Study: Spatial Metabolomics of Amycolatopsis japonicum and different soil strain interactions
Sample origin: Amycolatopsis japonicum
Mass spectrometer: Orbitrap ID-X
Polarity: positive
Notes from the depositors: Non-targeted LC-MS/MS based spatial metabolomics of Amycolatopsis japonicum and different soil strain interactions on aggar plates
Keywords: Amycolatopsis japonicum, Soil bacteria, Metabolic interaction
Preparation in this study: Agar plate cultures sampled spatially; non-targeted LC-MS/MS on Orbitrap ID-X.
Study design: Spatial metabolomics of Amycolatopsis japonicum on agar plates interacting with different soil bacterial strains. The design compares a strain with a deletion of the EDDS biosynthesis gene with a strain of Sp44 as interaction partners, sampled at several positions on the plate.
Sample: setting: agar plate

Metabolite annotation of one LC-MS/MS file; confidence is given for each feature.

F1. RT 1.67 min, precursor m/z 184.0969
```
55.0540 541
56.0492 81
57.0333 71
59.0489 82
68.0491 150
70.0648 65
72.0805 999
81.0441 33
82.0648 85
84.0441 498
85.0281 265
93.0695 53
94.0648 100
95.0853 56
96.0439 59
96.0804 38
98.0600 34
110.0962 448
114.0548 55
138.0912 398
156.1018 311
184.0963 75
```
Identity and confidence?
Ion formula C9H14NO3+; adduct and structure open. Class: Carboxylic acids and derivatives. Possibly formed in the source. (p = 1.00).
Assigned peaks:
  m/z 55.0540 C4H7+ loss of C5H7NO3
  m/z 56.0492 C3H6N+ loss of C6H8O3
  m/z 57.0333 C3H5O+ loss of C6H9NO2
  m/z 59.0489 C3H7O+ loss of C6H7NO2
  m/z 68.0491 C4H6N+ loss of C5H8O3
  m/z 70.0648 C4H8N+ loss of C5H6O3
  m/z 72.0805 C4H10N+ loss of C5H4O3
  m/z 82.0648 C5H8N+ loss of C4H6O3
  m/z 84.0441 C4H6NO+ loss of C5H8O2
  m/z 85.0281 C4H5O2+ loss of C5H9NO
  m/z 93.0695 C7H9+ loss of C2H5NO3
  m/z 94.0648 C6H8N+ loss of C3H6O3
  m/z 95.0853 C7H11+ loss of C2H3NO3
  m/z 96.0439 C5H6NO+ loss of C4H8O2
  m/z 110.0962 C7H12N+ loss of C2H2O3
  m/z 114.0548 C5H8NO2+ loss of C4H6O
  m/z 138.0912 C8H12NO+ loss of CH2O2
  m/z 156.1018 C8H14NO2+ loss of CO
  m/z 184.0963 precursor

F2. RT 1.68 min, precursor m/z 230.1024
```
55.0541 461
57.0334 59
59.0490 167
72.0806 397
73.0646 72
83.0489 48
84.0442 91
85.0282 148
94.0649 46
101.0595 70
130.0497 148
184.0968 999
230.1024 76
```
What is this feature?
Likely formula C10H15NO5 ([M+H]+, ion C10H16NO5+). Class: Carboxylic acids and derivatives. (p = 0.81).
Assigned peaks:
  m/z 55.0541 C4H7+ loss of C6H9NO5
  m/z 57.0334 C3H5O+ loss of C7H11NO4
  m/z 59.0490 C3H7O+ loss of C7H9NO4
  m/z 72.0806 C4H10N+ loss of C6H6O5
  m/z 73.0646 C4H9O+ loss of C6H7NO4
  m/z 83.0489 C5H7O+ loss of C5H9NO4
  m/z 84.0442 C4H6NO+ loss of C6H10O4
  m/z 85.0282 C4H5O2+ loss of C6H11NO3
  m/z 94.0649 C6H8N+ loss of C4H8O5
  m/z 101.0595 C5H9O2+ loss of C5H7NO3
  m/z 130.0497 C5H8NO3+ loss of C5H8O2
  m/z 184.0968 C9H14NO3+ loss of CH2O2
  m/z 230.1024 precursor
Structure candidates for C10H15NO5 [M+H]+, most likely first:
  0.16 CC(C)C(C(=O)O)N1C(=O)CCC1C(=O)O (in silico)
  0.05 CC(C)C(C(=O)O)N1CC(C(=O)O)CC1=O
  0.79 not listed

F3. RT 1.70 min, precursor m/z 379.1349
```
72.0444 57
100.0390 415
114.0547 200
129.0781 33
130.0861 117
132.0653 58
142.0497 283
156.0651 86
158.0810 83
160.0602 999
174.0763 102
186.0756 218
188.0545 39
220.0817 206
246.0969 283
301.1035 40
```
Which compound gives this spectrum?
Likely formula C14H22N2O10 ([M+H]+, ion C14H23N2O10+). Class: Carboxylic acids and derivatives. (p = 0.98).
Assigned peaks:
  m/z 72.0444 C3H6NO+
  m/z 100.0390 C4H6NO2+
  m/z 114.0547 C5H8NO2+
  m/z 130.0861 C6H12NO2+
  m/z 132.0653 C5H10NO3+
  m/z 142.0497 C6H8NO3+
  m/z 156.0651 C7H10NO3+
  m/z 158.0810 C7H12NO3+
  m/z 160.0602 C6H10NO4+
  m/z 174.0763 C7H12NO4+
  m/z 186.0756 C8H12NO4+ loss of C6H11NO6
  m/z 220.0817 C8H14NO6+ loss of C6H9NO4
  m/z 246.0969 C10H16NO6+ loss of C4H7NO4

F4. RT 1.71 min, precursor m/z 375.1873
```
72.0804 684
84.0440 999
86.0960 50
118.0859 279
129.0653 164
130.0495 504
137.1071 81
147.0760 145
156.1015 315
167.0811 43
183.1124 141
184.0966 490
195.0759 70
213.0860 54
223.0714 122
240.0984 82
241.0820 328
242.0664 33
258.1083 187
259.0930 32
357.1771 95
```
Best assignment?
Likely formula C15H26N4O7 ([M+H]+, ion C15H27N4O7+). Class: Carboxylic acids and derivatives. (p = 0.99).
Assigned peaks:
  m/z 72.0804 C4H10N+
  m/z 84.0440 C4H6NO+
  m/z 86.0960 C5H12N+
  m/z 118.0859 C5H12NO2+
  m/z 129.0653 C5H9N2O2+
  m/z 130.0495 C5H8NO3+
  m/z 137.1071 C8H13N2+
  m/z 147.0760 C5H11N2O3+
  m/z 156.1015 C8H14NO2+
  m/z 167.0811 C8H11N2O2+
  m/z 183.1124 C9H15N2O2+ loss of C6H12N2O5
  m/z 184.0966 C9H14NO3+ loss of C6H13N3O4
  m/z 195.0759 C9H11N2O3+ loss of C6H16N2O4
  m/z 213.0860 C9H13N2O4+ loss of C6H14N2O3
  m/z 241.0820 C10H13N2O5+ loss of C5H14N2O2
  m/z 258.1083 C10H16N3O5+ loss of C5H11NO2
  m/z 357.1771 C15H25N4O6+ loss of H2O
Structure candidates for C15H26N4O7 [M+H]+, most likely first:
  0.15 CC(C)C(NC(=O)CCC(N)C(=O)NC(CCC(N)=O)C(=O)O)C(=O)O (in silico)
  0.85 not listed

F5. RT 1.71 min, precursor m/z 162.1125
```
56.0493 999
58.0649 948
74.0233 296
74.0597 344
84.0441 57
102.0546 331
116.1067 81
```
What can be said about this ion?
Ion formula C7H16NO3+; adduct and structure open. (p = 1.00).
Assigned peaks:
  m/z 56.0493 C3H6N+ loss of C4H10O3
  m/z 58.0649 C3H8N+ loss of C4H8O3
  m/z 74.0233 C2H4NO2+ loss of C5H12O
  m/z 74.0597 C3H8NO+ loss of C4H8O2
  m/z 84.0441 C4H6NO+ loss of C3H10O2
  m/z 102.0546 C4H8NO2+ loss of C3H8O
  m/z 116.1067 C6H14NO+ loss of CH2O2

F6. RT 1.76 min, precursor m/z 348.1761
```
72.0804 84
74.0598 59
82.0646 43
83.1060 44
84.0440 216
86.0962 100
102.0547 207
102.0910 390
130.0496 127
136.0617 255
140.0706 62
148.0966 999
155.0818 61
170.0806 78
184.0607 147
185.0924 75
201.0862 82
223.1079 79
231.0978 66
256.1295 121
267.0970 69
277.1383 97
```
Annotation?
Likely formula C14H25N3O7 ([M+H]+, ion C14H26N3O7+). (p = 0.96).
Assigned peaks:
  m/z 72.0804 C4H10N+
  m/z 74.0598 C3H8NO+
  m/z 82.0646 C5H8N+
  m/z 84.0440 C4H6NO+
  m/z 86.0962 C5H12N+
  m/z 102.0547 C4H8NO2+
  m/z 102.0910 C5H12NO+
  m/z 130.0496 C5H8NO3+
  m/z 140.0706 C7H10NO2+
  m/z 148.0966 C6H14NO3+
  m/z 155.0818 C7H11N2O2+ loss of C7H15NO5
  m/z 170.0806 C8H12NO3+ loss of C6H14N2O4
  m/z 184.0607 C8H10NO4+ loss of C6H16N2O3
  m/z 185.0924 C8H13N2O3+ loss of C6H13NO4
  m/z 201.0862 C8H13N2O4+ loss of C6H13NO3
  m/z 223.1079 C11H15N2O3+ loss of C3H11NO4
  m/z 231.0978 C9H15N2O5+ loss of C5H11NO2
  m/z 256.1295 C11H18N3O4+ loss of C3H8O3
  m/z 267.0970 C12H15N2O5+ loss of C2H11NO2
  m/z 277.1383 C11H21N2O6+ loss of C3H5NO

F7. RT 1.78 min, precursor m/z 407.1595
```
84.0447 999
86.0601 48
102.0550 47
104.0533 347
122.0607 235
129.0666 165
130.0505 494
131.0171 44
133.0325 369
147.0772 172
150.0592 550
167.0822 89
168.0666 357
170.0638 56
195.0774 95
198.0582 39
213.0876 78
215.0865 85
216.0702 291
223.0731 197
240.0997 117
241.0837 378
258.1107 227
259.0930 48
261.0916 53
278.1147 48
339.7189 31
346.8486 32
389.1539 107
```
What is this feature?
Likely formula C15H26N4O7S ([M+H]+, ion C15H27N4O7S+). (p = 1.00).
Assigned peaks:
  m/z 84.0447 C4H6NO+
  m/z 86.0601 C4H8NO+
  m/z 102.0550 C4H8NO2+
  m/z 104.0533 C4H10NS+
  m/z 122.0607 C7H8NO+
  m/z 130.0505 C5H8NO3+
  m/z 167.0822 C8H11N2O2+
  m/z 170.0638 C8H12NOS+
  m/z 215.0865 C5H15N2O7+ loss of C10H12N2S
  m/z 223.0731 C13H9N3O+•
  m/z 241.0837 C13H11N3O2+•
Structure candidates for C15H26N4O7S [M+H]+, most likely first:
  0.12 CSCCC(NC(=O)CCC(N)C(=O)NC(CCC(N)=O)C(=O)O)C(=O)O (in silico)
  0.88 not listed

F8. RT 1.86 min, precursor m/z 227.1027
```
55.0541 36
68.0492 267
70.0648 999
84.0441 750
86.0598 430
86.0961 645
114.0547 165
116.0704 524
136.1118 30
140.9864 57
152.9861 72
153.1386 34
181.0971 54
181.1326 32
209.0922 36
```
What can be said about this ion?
Likely formula C10H14N2O4 ([M+H]+, ion C10H15N2O4+). Class: Carboxylic acids and derivatives. (p = 0.84).
Assigned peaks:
  m/z 68.0492 C4H6N+ loss of C6H9NO4
  m/z 70.0648 C4H8N+ loss of C6H7NO4
  m/z 84.0441 C4H6NO+ loss of C6H9NO3
  m/z 86.0598 C4H8NO+ loss of C6H7NO3
  m/z 86.0961 C5H12N+ loss of C5H3NO4
  m/z 114.0547 C5H8NO2+ loss of C5H7NO2
  m/z 116.0704 C5H10NO2+ loss of C5H5NO2
  m/z 181.0971 C9H13N2O2+ loss of CH2O2

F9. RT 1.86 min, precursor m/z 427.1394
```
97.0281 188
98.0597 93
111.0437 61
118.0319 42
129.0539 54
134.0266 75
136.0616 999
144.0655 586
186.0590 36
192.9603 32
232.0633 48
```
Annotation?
Likely formula C16H22N6O6S ([M+H]+, ion C16H23N6O6S+). Class: 5'-deoxyribonucleosides. (p = 0.96).
Assigned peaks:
  m/z 97.0281 C5H5O2+
  m/z 98.0597 C5H8NO+
  m/z 111.0437 C6H7O2+
  m/z 118.0319 C4H8NOS+
  m/z 129.0539 C6H9O3+
  m/z 134.0266 C4H8NO2S+
  m/z 136.0616 C5H6N5+
  m/z 144.0655 C6H10NO3+
  m/z 232.0633 C9H14NO4S+ loss of C7H9N5O2
Structure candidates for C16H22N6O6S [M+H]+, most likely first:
  0.21 CC(=O)NC(CCSCC1OC(n2cnc3c(N)ncnc32)C(O)C1O)C(=O)O (in silico)
  0.79 not listed

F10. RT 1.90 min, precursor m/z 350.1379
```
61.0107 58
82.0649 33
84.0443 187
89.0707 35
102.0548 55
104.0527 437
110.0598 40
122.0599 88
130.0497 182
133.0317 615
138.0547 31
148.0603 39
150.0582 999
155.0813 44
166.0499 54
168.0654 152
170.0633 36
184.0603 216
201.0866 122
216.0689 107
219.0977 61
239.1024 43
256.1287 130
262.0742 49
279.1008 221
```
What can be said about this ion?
Likely formula C13H23N3O6S ([M+H]+, ion C13H24N3O6S+). Class: Carboxylic acids and derivatives. (p = 1.00).
Assigned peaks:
  m/z 61.0107 C2H5S+
  m/z 84.0443 C4H6NO+
  m/z 102.0548 C4H8NO2+
  m/z 104.0527 C4H10NS+
  m/z 110.0598 C6H8NO+
  m/z 122.0599 C7H8NO+
  m/z 130.0497 C5H8NO3+
  m/z 133.0317 C5H9O2S+
  m/z 150.0582 C5H12NO2S+
  m/z 155.0813 C7H11N2O2+ loss of C6H13NO4S
  m/z 166.0499 C8H8NO3+ loss of C5H16N2O3S
  m/z 168.0654 C8H10NO3+ loss of C5H14N2O3S
  m/z 184.0603 C8H10NO4+ loss of C5H14N2O2S
  m/z 201.0866 C8H13N2O4+ loss of C5H11NO2S
  m/z 216.0689 C9H14NO3S+ loss of C4H10N2O3
  m/z 219.0977 C8H15N2O5+ loss of C5H9NOS
  m/z 239.1024 C11H15N2O4+ loss of C2H9NO2S
  m/z 256.1287 C11H18N3O4+ loss of C2H6O2S
  m/z 262.0742 C10H16NO5S+ loss of C3H8N2O
  m/z 279.1008 C10H19N2O5S+ loss of C3H5NO
Structure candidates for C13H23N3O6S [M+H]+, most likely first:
  0.22 CSCCC(NC(=O)CCC(NC(=O)C(C)N)C(=O)O)C(=O)O (in silico)
  0.78 not listed

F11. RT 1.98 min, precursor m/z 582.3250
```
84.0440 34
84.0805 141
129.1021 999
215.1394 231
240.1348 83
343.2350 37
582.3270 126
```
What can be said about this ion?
Likely formula C26H43N7O8 ([M+H]+, ion C26H44N7O8+). Class: Polypeptides. (p = 0.92).
Assigned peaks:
  m/z 84.0805 C5H10N+
  m/z 129.1021 C6H13N2O+
  m/z 215.1394 C10H19N2O3+
  m/z 582.3270 precursor
Structure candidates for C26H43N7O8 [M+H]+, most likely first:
  0.21 CC(C)C(NC(=O)C1CCCN1C(=O)C(CCCCN)NC(=O)C(CCC(N)=O)NC(=O)C1CCC(=O)N1)C(=O)O (in silico)
  0.79 not listed

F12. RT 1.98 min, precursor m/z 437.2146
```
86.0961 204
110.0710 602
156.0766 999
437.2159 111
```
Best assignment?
Ion formula C19H29N6O6+; adduct and structure open. Class: Polypeptides. (p = 0.96).
Assigned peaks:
  m/z 86.0961 C5H12N+
  m/z 110.0710 C5H8N3+
  m/z 156.0766 C6H10N3O2+
  m/z 437.2159 precursor

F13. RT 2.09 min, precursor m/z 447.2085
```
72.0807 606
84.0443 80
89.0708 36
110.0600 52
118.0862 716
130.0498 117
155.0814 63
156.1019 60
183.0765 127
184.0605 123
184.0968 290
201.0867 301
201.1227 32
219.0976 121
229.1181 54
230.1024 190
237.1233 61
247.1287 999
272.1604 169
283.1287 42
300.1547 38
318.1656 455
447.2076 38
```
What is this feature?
Likely formula C18H30N4O9 ([M+H]+, ion C18H31N4O9+). Class: Carboxylic acids and derivatives. (p = 0.99).
Assigned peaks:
  m/z 72.0807 C4H10N+
  m/z 84.0443 C4H6NO+
  m/z 110.0600 C6H8NO+
  m/z 118.0862 C5H12NO2+
  m/z 130.0498 C5H8NO3+
  m/z 155.0814 C7H11N2O2+
  m/z 156.1019 C8H14NO2+
  m/z 183.0765 C8H11N2O3+
  m/z 184.0605 C8H10NO4+
  m/z 184.0968 C9H14NO3+
  m/z 201.0867 C8H13N2O4+
  m/z 219.0976 C8H15N2O5+
  m/z 229.1181 C10H17N2O4+
  m/z 230.1024 C10H16NO5+
  m/z 237.1233 C12H17N2O3+
  m/z 247.1287 C10H19N2O5+
  m/z 272.1604 C12H22N3O4+ loss of C6H9NO5
  m/z 283.1287 C13H19N2O5+ loss of C5H12N2O4
  m/z 318.1656 C13H24N3O6+ loss of C5H7NO3
  m/z 447.2076 precursor

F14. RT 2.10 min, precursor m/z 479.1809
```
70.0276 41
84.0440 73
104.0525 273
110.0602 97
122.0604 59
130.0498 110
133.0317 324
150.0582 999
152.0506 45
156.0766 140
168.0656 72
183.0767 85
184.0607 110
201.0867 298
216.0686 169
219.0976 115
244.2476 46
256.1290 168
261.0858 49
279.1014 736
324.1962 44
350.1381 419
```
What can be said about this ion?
Likely formula C18H30N4O9S ([M+H]+, ion C18H31N4O9S+). (p = 0.99).
Assigned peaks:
  m/z 84.0440 C4H6NO+
  m/z 104.0525 C4H10NS+
  m/z 110.0602 C6H8NO+
  m/z 122.0604 C7H8NO+
  m/z 130.0498 C5H8NO3+
  m/z 133.0317 C5H9O2S+
  m/z 150.0582 C5H12NO2S+
  m/z 156.0766 C6H10N3O2+
  m/z 168.0656 C8H10NO3+
  m/z 183.0767 C8H11N2O3+
  m/z 184.0607 C8H10NO4+
  m/z 201.0867 C8H13N2O4+
  m/z 216.0686 C9H14NO3S+
  m/z 219.0976 C8H15N2O5+
  m/z 256.1290 C11H18N3O4+
  m/z 350.1381 C13H24N3O6S+ loss of C5H7NO3
Structure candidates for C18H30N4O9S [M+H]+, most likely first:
  0.12 CSCCC(NC(=O)CCC(NC(=O)C(C)NC(=O)CCC(N)C(=O)O)C(=O)O)C(=O)O (in silico)
  0.03 CSCCC(NC(=O)CCC(NC(=O)CCC(NC(=O)C(C)N)C(=O)O)C(=O)O)C(=O)O (in silico)
  0.85 not listed

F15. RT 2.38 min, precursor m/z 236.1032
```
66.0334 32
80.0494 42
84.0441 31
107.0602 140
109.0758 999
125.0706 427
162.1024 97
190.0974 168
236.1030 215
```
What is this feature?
Likely formula C11H13N3O3 ([M+H]+, ion C11H14N3O3+). (p = 0.76).
Assigned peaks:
  m/z 80.0494 C5H6N+ loss of C6H8N2O3
  m/z 107.0602 C6H7N2+ loss of C5H7NO3
  m/z 109.0758 C6H9N2+ loss of C5H5NO3
  m/z 125.0706 C6H9N2O+ loss of C5H5NO2
  m/z 162.1024 C9H12N3+ loss of C2H2O3
  m/z 190.0974 C10H12N3O+ loss of CH2O2
  m/z 236.1030 precursor
Structure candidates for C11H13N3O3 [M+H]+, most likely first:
  0.14 Cc1cnc(CN2C(=O)CCC2C(=O)O)cn1 (in silico)
  0.03 Cc1nccnc1CN1C(=O)CCC1C(=O)O (in silico)
  0.83 not listed

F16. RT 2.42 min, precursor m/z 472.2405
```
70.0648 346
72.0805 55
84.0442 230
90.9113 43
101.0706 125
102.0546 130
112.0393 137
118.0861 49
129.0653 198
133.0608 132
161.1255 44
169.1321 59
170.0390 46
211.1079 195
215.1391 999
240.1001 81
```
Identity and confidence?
Ion formula C20H34N5O8+; adduct and structure open. Class: Carboxylic acids and derivatives. (p = 0.97).
Assigned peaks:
  m/z 70.0648 C4H8N+
  m/z 72.0805 C4H10N+
  m/z 84.0442 C4H6NO+
  m/z 101.0706 C4H9N2O+
  m/z 102.0546 C4H8NO2+
  m/z 112.0393 C5H6NO2+
  m/z 118.0861 C5H12NO2+
  m/z 129.0653 C5H9N2O2+
  m/z 133.0608 C4H9N2O3+
  m/z 211.1079 C10H15N2O3+
  m/z 215.1391 C10H19N2O3+

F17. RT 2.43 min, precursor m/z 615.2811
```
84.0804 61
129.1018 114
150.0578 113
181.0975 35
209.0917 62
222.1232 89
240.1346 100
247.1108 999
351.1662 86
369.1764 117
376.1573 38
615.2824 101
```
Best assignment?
Likely formula C26H42N6O9S ([M+H]+, ion C26H43N6O9S+). Class: Polypeptides. (p = 0.95).
Assigned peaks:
  m/z 84.0804 C5H10N+
  m/z 129.1018 C6H13N2O+
  m/z 150.0578 C5H12NO2S+
  m/z 209.0917 C10H13N2O3+
  m/z 222.1232 C11H16N3O2+
  m/z 240.1346 C11H18N3O3+
  m/z 351.1662 C16H23N4O5+
  m/z 369.1764 C16H25N4O6+
  m/z 615.2824 precursor
Structure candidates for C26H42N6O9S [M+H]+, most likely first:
  0.23 CSCCC(NC(=O)C1CCCN1C(=O)C(CCC(=O)O)NC(=O)C(CCCCN)NC(=O)C1CCC(=O)N1)C(=O)O (in silico)
  0.77 not listed

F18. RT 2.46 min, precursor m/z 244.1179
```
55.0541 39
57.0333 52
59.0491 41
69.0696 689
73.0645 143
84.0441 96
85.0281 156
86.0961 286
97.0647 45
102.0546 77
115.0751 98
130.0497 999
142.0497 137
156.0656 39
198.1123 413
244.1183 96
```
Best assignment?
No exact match. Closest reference: 3-hydroxy-C6-homoserine lactone, CCCC(O)CC(=O)NC1CCOC1=O ([M+H]+ 216.1230), shifted by +27.9949 (+CO). That gives C11H17NO5 ([M+H]+). Treat the relationship as a lead only.
Assigned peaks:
  m/z 69.0696 C5H9+ loss of C6H9NO5
  m/z 73.0645 C4H9O+ loss of C7H9NO4
  m/z 84.0441 C4H6NO+ loss of C7H12O4
  m/z 85.0281 C4H5O2+ loss of C7H13NO3
  m/z 97.0647 C6H9O+ loss of C5H9NO4
  m/z 102.0546 C4H8NO2+ loss of C7H10O3
  m/z 115.0751 C6H11O2+ loss of C5H7NO3
  m/z 130.0497 C5H8NO3+ loss of C6H10O2
  m/z 198.1123 C10H16NO3+ loss of CH2O2
  m/z 244.1183 precursor
